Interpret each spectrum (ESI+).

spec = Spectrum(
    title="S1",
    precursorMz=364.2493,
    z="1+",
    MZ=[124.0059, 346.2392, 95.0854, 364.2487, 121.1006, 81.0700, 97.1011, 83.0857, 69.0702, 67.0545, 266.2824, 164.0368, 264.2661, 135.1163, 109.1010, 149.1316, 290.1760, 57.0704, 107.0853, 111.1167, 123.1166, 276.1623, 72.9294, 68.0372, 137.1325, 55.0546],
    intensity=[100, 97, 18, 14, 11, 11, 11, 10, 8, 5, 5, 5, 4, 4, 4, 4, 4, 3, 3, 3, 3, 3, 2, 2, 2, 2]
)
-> Formula C18H37NO4S ([M+H]+), rings plus double bonds: 1. No structure assigned. Elutes at 1072 s.
Peak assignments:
- 67.0545 C5H7+
- 69.0702 C5H9+
- 81.0700 C6H9+
- 83.0857 C6H11+
- 95.0854 C7H11+
- 97.1011 C7H13+
- 121.1006 C9H13+
- 124.0059 C2H6NO3S+
- 135.1163 C10H15+
- 164.0368 C5H10NO3S+
- 346.2392 C18H36NO3S+ (loss of H2O)
- 364.2487 precursor

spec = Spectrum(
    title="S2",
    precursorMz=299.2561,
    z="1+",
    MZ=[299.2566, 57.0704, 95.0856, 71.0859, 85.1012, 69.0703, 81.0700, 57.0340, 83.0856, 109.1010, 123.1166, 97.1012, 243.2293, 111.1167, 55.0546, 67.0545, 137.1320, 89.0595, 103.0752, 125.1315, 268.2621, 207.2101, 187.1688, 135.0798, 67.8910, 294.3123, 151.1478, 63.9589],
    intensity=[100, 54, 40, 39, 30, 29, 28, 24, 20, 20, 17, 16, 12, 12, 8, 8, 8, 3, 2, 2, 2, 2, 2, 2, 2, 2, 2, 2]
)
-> Composition C18H35O3+; not identified further. Likely class: Glycerolipids. (p = 1.00). Elutes at 1072 s.
Peak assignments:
- 55.0546 C4H7+
- 57.0340 C3H5O+
- 57.0704 C4H9+
- 67.0545 C5H7+
- 69.0703 C5H9+
- 71.0859 C5H11+
- 81.0700 C6H9+
- 83.0856 C6H11+
- 85.1012 C6H13+
- 95.0856 C7H11+
- 97.1012 C7H13+
- 109.1010 C8H13+
- 111.1167 C8H15+
- 123.1166 C9H15+
- 137.1320 C10H17+
- 299.2566 precursor

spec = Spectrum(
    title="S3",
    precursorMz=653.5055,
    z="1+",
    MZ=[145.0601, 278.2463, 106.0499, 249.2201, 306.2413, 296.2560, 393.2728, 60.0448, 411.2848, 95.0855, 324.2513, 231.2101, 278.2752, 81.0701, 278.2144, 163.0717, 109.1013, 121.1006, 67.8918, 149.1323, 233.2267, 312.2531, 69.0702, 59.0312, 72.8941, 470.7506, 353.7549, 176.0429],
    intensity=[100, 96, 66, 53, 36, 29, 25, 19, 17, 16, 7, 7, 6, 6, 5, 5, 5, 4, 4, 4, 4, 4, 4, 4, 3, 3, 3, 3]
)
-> Likely formula C37H68N2O7 ([M+H]+, ion C37H69N2O7+). Likely class: Carboxylic acids and derivatives. (p = 0.99). Elutes at 1074 s.
Peak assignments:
- 60.0448 C2H6NO+
- 81.0701 C6H9+
- 95.0855 C7H11+
- 106.0499 C3H8NO3+
- 109.1013 C8H13+
- 121.1006 C9H13+
- 145.0601 C5H9N2O3+
- 149.1323 C11H17+
- 163.0717 C5H11N2O4+
- 231.2101 C17H27+
- 249.2201 C17H29O+
- 278.2463 C18H32NO+
- 306.2413 C19H32NO2+
- 393.2728 C22H37N2O4+
- 411.2848 C22H39N2O5+

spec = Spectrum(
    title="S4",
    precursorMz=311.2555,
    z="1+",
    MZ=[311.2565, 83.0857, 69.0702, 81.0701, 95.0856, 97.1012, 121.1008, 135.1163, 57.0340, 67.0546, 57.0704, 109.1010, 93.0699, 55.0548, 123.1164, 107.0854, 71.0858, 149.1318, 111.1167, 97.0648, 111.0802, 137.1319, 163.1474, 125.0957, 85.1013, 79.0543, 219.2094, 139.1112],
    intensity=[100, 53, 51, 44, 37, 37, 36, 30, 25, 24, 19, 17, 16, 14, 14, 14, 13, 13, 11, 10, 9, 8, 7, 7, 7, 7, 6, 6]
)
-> Composition C19H35O3+; not identified further. Likely class: Glycerolipids. (p = 1.00). Elutes at 1077 s.
Peak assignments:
- 55.0548 C4H7+
- 57.0340 C3H5O+
- 57.0704 C4H9+
- 67.0546 C5H7+
- 69.0702 C5H9+
- 71.0858 C5H11+
- 79.0543 C6H7+
- 81.0701 C6H9+
- 83.0857 C6H11+
- 85.1013 C6H13+
- 93.0699 C7H9+
- 95.0856 C7H11+
- 97.0648 C6H9O+
- 97.1012 C7H13+
- 107.0854 C8H11+
- 109.1010 C8H13+
- 111.0802 C7H11O+
- 111.1167 C8H15+
- 121.1008 C9H13+
- 123.1164 C9H15+
- 125.0957 C8H13O+
- 135.1163 C10H15+
- 137.1319 C10H17+
- 139.1112 C9H15O+
- 149.1318 C11H17+
- 163.1474 C12H19+
- 219.2094 C16H27+ (loss of C3H8O3)
- 311.2565 precursor

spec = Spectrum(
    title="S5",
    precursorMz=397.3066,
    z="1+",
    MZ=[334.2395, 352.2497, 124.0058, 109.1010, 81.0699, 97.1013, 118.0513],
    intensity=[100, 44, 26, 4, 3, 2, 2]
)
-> Unassigned. Elutes at 1081 s.

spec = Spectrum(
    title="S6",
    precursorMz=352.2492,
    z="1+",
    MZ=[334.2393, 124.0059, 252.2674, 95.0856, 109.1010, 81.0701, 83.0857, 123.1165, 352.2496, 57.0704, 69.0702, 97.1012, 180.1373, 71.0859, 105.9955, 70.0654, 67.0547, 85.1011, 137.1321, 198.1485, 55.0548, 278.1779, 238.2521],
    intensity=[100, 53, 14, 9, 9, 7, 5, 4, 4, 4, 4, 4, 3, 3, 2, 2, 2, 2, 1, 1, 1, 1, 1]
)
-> Likely formula C17H37NO4S ([M+H]+, ion C17H38NO4S+). Likely class: Organic sulfonic acids and derivatives. (p = 0.99). Elutes at 1084 s.
Peak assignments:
- 57.0704 C4H9+
- 69.0702 C5H9+
- 81.0701 C6H9+
- 83.0857 C6H11+
- 95.0856 C7H11+
- 109.1010 C8H13+
- 123.1165 C9H15+
- 124.0059 C2H6NO3S+
- 252.2674 C17H34N+ (loss of H4O4S)
- 334.2393 C17H36NO3S+ (loss of H2O)
- 352.2496 precursor
Structure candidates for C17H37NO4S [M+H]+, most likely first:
- Capnine, CC(C)CCCCCCCCCCCC(O)C(N)CS(=O)(=O)O (30%)
- CCCCCCCCCCCCCCC(O)C(N)CS(=O)(=O)O (in silico) (8%)
- something else (62%)

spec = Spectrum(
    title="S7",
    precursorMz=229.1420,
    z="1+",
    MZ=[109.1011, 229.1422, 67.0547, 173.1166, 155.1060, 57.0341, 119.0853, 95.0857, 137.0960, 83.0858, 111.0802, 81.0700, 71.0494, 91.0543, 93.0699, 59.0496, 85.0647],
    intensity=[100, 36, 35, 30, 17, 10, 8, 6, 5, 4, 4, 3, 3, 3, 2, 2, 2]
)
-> Composition C12H21O4+; not identified further. (p = 1.00). Elutes at 1086 s.
Peak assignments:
- 57.0341 C3H5O+
- 67.0547 C5H7+
- 95.0857 C7H11+
- 109.1011 C8H13+
- 119.0853 C9H11+
- 137.0960 C9H13O+ (loss of C3H8O3)
- 155.1060 C9H15O2+ (loss of C3H6O2)
- 173.1166 C9H17O3+ (loss of C3H4O)
- 229.1422 precursor

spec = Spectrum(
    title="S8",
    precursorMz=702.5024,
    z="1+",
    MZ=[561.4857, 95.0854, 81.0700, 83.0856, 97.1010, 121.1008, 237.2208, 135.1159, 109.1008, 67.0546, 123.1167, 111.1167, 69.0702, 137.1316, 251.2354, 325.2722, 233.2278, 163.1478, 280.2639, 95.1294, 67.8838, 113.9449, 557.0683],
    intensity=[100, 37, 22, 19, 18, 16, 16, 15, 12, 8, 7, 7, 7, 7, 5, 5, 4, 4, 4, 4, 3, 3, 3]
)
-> Level 3: PE 33:2 | C38H72NO8P | [M+H]+. Elutes at 1092 s.
Peak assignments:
- 67.0546 C5H7+
- 69.0702 C5H9+
- 81.0700 C6H9+
- 83.0856 C6H11+
- 95.0854 C7H11+
- 97.1010 C7H13+
- 109.1008 C8H13+
- 111.1167 C8H15+
- 121.1008 C9H13+
- 123.1167 C9H15+
- 135.1159 C10H15+
- 137.1316 C10H17+
- 237.2208 C16H29O+
- 325.2722 C20H37O3+
- 561.4857 C36H65O4+

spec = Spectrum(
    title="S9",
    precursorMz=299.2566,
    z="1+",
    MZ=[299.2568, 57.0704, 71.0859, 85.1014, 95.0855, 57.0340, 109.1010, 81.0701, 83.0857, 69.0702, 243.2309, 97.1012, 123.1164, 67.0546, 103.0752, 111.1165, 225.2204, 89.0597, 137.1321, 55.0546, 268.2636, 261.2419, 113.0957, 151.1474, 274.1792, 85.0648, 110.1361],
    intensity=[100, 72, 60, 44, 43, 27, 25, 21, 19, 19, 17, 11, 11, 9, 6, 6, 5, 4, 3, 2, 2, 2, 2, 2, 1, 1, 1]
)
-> Composition C18H35O3+; not identified further. Likely class: Glycerolipids. (p = 1.00). Elutes at 1094 s.
Peak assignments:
- 57.0340 C3H5O+
- 57.0704 C4H9+
- 67.0546 C5H7+
- 69.0702 C5H9+
- 71.0859 C5H11+
- 81.0701 C6H9+
- 83.0857 C6H11+
- 85.1014 C6H13+
- 95.0855 C7H11+
- 97.1012 C7H13+
- 103.0752 C5H11O2+
- 109.1010 C8H13+
- 111.1165 C8H15+
- 123.1164 C9H15+
- 225.2204 C15H29O+ (loss of C3H6O2)
- 243.2309 C15H31O2+ (loss of C3H4O)
- 299.2568 precursor

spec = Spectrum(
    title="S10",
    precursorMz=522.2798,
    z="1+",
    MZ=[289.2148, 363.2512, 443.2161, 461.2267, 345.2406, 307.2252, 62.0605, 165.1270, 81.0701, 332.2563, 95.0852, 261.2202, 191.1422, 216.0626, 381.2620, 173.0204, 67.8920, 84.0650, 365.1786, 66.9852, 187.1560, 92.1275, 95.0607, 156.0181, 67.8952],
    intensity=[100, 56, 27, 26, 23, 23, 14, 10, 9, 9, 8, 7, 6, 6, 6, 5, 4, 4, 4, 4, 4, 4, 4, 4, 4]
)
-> Likely formula C24H44NO9P ([M+H]+, ion C24H45NO9P+). (p = 0.91). Elutes at 1107 s.
Peak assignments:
- 62.0605 C2H8NO+
- 81.0701 C6H9+
- 95.0852 C7H11+
- 165.1270 C11H17O+
- 173.0204 C3H10O6P+
- 191.1422 C13H19O+
- 216.0626 C5H15NO6P+
- 261.2202 C18H29O+
- 289.2148 C19H29O2+
- 307.2252 C19H31O3+
- 345.2406 C22H33O3+
- 363.2512 C22H35O4+
- 381.2620 C22H37O5+

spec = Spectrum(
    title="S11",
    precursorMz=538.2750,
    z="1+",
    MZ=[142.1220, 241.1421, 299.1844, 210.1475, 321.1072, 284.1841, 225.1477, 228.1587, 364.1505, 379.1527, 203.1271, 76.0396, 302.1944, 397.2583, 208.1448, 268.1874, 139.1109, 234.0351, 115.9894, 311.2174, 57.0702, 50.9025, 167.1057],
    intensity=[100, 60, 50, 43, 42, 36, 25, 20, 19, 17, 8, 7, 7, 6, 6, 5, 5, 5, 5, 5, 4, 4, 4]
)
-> Not annotated. Elutes at 1108 s.

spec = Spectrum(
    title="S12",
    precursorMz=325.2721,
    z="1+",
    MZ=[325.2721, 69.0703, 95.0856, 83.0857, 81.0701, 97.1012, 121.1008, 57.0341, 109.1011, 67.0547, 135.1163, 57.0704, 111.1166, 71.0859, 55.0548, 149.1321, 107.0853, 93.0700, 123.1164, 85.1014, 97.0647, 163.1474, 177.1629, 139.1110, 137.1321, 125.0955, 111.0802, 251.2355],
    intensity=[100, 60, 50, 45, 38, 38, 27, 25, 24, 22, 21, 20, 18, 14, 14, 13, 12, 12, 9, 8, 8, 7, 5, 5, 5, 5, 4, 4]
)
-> Composition C20H37O3+; not identified further. Likely class: Glycerolipids. (p = 1.00). Elutes at 1109 s.
Peak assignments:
- 55.0548 C4H7+
- 57.0341 C3H5O+
- 57.0704 C4H9+
- 67.0547 C5H7+
- 69.0703 C5H9+
- 71.0859 C5H11+
- 81.0701 C6H9+
- 83.0857 C6H11+
- 85.1014 C6H13+
- 93.0700 C7H9+
- 95.0856 C7H11+
- 97.0647 C6H9O+
- 97.1012 C7H13+
- 107.0853 C8H11+
- 109.1011 C8H13+
- 111.0802 C7H11O+
- 111.1166 C8H15+
- 121.1008 C9H13+
- 123.1164 C9H15+
- 125.0955 C8H13O+
- 135.1163 C10H15+
- 137.1321 C10H17+
- 139.1110 C9H15O+
- 149.1321 C11H17+
- 163.1474 C12H19+
- 177.1629 C13H21+
- 325.2721 precursor

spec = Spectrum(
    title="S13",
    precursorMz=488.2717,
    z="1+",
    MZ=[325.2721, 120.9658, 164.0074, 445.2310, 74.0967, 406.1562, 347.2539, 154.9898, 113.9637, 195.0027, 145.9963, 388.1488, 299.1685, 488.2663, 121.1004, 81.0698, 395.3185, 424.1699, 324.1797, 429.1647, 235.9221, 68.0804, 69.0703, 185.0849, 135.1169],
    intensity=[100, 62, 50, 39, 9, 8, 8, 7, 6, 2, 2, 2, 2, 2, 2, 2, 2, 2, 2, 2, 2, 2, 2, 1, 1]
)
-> Likely formula C22H44NO7P ([M+Na]+, ion C22H44NNaO7P+). Likely class: Glycerophospholipids. (p = 0.95). Elutes at 1122 s.
Peak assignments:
- 74.0967 C4H12N+
- 154.9898 C6H4O3P+
- 164.0074 C2H8NNaO4P+
- 347.2539 C20H36NaO3+
- 445.2310 C20H39NaO7P+ (loss of C2H5N)

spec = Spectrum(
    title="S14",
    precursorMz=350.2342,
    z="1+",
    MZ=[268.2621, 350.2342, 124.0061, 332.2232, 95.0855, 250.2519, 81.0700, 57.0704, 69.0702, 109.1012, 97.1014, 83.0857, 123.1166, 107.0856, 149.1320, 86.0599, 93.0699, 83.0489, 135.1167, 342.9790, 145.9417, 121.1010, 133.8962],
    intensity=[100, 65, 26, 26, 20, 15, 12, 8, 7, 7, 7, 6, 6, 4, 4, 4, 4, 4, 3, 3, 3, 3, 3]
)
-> Likely formula C17H35NO4S ([M+H]+, ion C17H36NO4S+). (p = 0.83). Elutes at 1130 s.
Peak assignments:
- 57.0704 C4H9+
- 69.0702 C5H9+
- 81.0700 C6H9+
- 83.0857 C6H11+
- 95.0855 C7H11+
- 97.1014 C7H13+
- 107.0856 C8H11+
- 109.1012 C8H13+
- 123.1166 C9H15+
- 124.0061 C2H6NO3S+
- 250.2519 C17H32N+ (loss of H4O4S)
- 268.2621 C17H34NO+ (loss of H2O3S)
- 350.2342 precursor

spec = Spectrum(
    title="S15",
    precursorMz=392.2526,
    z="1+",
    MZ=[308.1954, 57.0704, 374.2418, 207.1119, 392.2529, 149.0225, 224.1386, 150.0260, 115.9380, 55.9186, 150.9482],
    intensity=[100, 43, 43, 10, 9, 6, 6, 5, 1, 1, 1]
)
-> Ion formula probably C21H34N3O4+. (p = 0.75). Elutes at 1135 s.
Peak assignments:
- 57.0704 C4H9+
- 149.0225 C8H5O3+
- 207.1119 C11H15N2O2+
- 224.1386 C11H18N3O2+
- 308.1954 C16H26N3O3+ (loss of C5H8O)
- 374.2418 C21H32N3O3+ (loss of H2O)
- 392.2529 precursor

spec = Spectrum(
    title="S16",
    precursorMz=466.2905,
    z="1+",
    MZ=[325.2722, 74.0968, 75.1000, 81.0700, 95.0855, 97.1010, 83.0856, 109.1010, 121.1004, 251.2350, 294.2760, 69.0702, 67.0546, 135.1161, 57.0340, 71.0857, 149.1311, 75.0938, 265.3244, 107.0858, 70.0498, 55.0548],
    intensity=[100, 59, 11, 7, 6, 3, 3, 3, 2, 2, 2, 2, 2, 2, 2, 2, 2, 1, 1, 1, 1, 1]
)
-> lysophosphatidylethanolamine; LPE 17:1; C22H44NO7P; [M+H]+. Elutes at 1137 s.
Peak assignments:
- 74.0968 C4H12N+
- 81.0700 C6H9+
- 95.0855 C7H11+
- 325.2722 C20H37O3+

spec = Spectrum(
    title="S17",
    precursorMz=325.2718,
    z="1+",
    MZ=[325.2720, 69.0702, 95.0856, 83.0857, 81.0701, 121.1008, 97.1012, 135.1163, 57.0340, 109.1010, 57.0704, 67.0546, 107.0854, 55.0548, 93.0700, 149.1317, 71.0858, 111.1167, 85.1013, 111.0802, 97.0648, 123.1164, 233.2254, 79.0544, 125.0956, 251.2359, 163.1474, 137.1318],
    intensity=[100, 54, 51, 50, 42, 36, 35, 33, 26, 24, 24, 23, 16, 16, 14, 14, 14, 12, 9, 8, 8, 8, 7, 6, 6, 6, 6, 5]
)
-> Composition C20H37O3+; not identified further. Likely class: Glycerolipids. (p = 1.00). Elutes at 1142 s.
Peak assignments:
- 55.0548 C4H7+
- 57.0340 C3H5O+
- 57.0704 C4H9+
- 67.0546 C5H7+
- 69.0702 C5H9+
- 71.0858 C5H11+
- 79.0544 C6H7+
- 81.0701 C6H9+
- 83.0857 C6H11+
- 85.1013 C6H13+
- 93.0700 C7H9+
- 95.0856 C7H11+
- 97.0648 C6H9O+
- 97.1012 C7H13+
- 107.0854 C8H11+
- 109.1010 C8H13+
- 111.0802 C7H11O+
- 111.1167 C8H15+
- 121.1008 C9H13+
- 123.1164 C9H15+
- 125.0956 C8H13O+
- 135.1163 C10H15+
- 137.1318 C10H17+
- 149.1317 C11H17+
- 163.1474 C12H19+
- 233.2254 C17H29+ (loss of C3H8O3)
- 251.2359 C17H31O+ (loss of C3H6O2)
- 325.2720 precursor

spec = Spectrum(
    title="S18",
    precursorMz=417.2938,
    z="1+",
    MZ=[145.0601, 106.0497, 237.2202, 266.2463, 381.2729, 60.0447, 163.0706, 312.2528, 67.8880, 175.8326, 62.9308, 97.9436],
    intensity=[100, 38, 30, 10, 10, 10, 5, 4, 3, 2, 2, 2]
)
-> Likely formula C21H40N2O6 ([M+H]+, ion C21H41N2O6+). Likely class: Carboxylic acids and derivatives. (p = 0.94). Elutes at 1151 s.
Peak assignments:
- 60.0447 C2H6NO+
- 106.0497 C3H8NO3+
- 145.0601 C5H9N2O3+
- 163.0706 C5H11N2O4+
- 237.2202 C16H29O+
- 266.2463 C17H32NO+
- 381.2729 C21H37N2O4+ (loss of 2 H2O)
Structure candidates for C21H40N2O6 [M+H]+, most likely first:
- CCCCCCCCCCCCCC(O)CC(=O)NCC(=O)NC(CO)C(=O)O (in silico) (15%)
- CC(C)CCCCCCCCCCC(O)CC(=O)NCC(=O)NC(CO)C(=O)O (in silico) (6%)
- something else (79%)

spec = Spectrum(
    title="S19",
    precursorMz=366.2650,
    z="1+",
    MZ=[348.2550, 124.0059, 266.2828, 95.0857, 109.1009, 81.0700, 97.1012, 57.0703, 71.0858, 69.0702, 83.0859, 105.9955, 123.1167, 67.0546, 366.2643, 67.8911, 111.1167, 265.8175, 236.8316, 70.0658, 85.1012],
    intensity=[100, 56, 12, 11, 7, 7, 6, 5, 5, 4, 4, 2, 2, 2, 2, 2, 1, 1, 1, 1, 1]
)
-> Likely formula C18H39NO4S ([M+H]+, ion C18H40NO4S+). Likely class: Organic sulfonic acids and derivatives. (p = 0.98). Elutes at 1157 s.
Peak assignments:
- 57.0703 C4H9+
- 69.0702 C5H9+
- 71.0858 C5H11+
- 81.0700 C6H9+
- 83.0859 C6H11+
- 95.0857 C7H11+
- 97.1012 C7H13+
- 109.1009 C8H13+
- 124.0059 C2H6NO3S+
- 266.2828 C18H36N+ (loss of H4O4S)
- 348.2550 C18H38NO3S+ (loss of H2O)
- 366.2643 precursor
Structure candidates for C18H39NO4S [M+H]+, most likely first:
- 2-amino-3-hydroxy-octadecane-1-sulfonate, CCCCCCCCCCCCCCCC(O)C(N)CS(=O)(=O)O (49%)
- something else (51%)

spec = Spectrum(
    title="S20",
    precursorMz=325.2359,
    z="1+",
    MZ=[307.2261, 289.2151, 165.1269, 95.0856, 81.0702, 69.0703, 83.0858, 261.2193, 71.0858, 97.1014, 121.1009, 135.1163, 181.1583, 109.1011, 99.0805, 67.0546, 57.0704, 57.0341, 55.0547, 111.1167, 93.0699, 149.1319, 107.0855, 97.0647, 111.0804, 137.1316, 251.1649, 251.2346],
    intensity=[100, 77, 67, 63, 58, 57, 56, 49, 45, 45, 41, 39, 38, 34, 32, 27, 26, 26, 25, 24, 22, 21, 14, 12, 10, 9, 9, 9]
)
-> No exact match. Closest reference: 8-hydroxy-8-(3-octyloxiran-2-yl)octanoic acid, CCCCCCCCC1OC1C(O)CCCCCCC(=O)O ([M+H-H2O]+ 297.2424), shifted by +27.9949 (+CO). That gives C19H33O4+. The formula is firmer than the structure. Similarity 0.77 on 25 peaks. Elutes at 1168 s.
Peak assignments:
- 55.0547 C4H7+
- 57.0704 C4H9+
- 67.0546 C5H7+
- 69.0703 C5H9+
- 71.0858 C5H11+
- 81.0702 C6H9+
- 83.0858 C6H11+
- 93.0699 C7H9+
- 95.0856 C7H11+
- 97.0647 C6H9O+
- 97.1014 C7H13+
- 99.0805 C6H11O+
- 107.0855 C8H11+
- 109.1011 C8H13+
- 111.0804 C7H11O+
- 121.1009 C9H13+
- 135.1163 C10H15+
- 137.1316 C10H17+
- 149.1319 C11H17+
- 165.1269 C11H17O+
- 289.2151 C19H29O2+ (loss of 2 H2O)
- 307.2261 C19H31O3+ (loss of H2O)

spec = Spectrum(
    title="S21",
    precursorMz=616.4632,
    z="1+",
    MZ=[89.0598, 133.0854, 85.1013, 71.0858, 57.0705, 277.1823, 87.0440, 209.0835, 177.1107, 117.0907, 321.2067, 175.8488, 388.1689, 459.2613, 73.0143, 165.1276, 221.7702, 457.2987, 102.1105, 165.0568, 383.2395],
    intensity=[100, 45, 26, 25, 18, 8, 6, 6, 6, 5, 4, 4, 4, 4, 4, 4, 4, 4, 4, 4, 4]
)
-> Likely formula C30H62O11 ([M+NH4]+, ion C30H66NO11+). Likely class: Organooxygen compounds. (p = 0.95). Elutes at 1182 s.
Peak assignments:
- 57.0705 C4H9+
- 71.0858 C5H11+
- 85.1013 C6H13+
- 87.0440 C4H7O2+
- 89.0598 C4H9O2+
- 117.0907 C6H13O2+
- 133.0854 C6H13O3+
- 321.2067 C19H29O4+
Structure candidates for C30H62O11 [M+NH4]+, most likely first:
- CCCCCCCCCCOCCOCCOCCOCCOCCOCCOCCOCCOCCOCCO (46%)
- something else (54%)

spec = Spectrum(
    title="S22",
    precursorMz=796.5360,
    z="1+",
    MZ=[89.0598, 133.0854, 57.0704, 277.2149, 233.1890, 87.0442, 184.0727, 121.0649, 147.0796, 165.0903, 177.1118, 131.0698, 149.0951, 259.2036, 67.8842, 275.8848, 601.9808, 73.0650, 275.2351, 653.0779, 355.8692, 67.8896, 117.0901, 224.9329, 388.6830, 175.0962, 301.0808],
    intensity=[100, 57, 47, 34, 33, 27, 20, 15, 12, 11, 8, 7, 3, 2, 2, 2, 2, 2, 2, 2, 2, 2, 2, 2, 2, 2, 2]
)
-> Likely formula C40H74O14 ([M+NH4]+, ion C40H78NO14+). Likely class: Benzene and substituted derivatives. (p = 0.96). Elutes at 1184 s.
Peak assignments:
- 57.0704 C4H9+
- 87.0442 C4H7O2+
- 89.0598 C4H9O2+
- 121.0649 C8H9O+
- 131.0698 C6H11O3+
- 133.0854 C6H13O3+
- 147.0796 C10H11O+
- 165.0903 C10H13O2+
- 177.1118 C8H17O4+
- 184.0727 C9H12O4+•
- 233.1890 C16H25O+
- 277.2149 C18H29O2+
Structure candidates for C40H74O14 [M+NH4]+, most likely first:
- Triton X-100.13, CC(C)(C)CC(C)(C)c1ccc(OCCOCCOCCOCCOCCOCCOCCOCCOCCOCCOCCOCCOCCO)cc1 (48%)
- CCCCCCCCc1ccc(OCCOCCOCCOCCOCCOCCOCCOCCOCCOCCOCCOCCOCCO)cc1 (15%)
- something else (37%)

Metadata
Source: Lutibacter flavus
Instrument: Q Exactive Plus
Preparation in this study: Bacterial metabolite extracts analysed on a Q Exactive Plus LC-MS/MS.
This injection: material: bacterial metabolite extract; setting: Wadden Sea isolate
Study: microbeMASST submission MPI Bremen
Tags: Bacteria, Metabolite extract
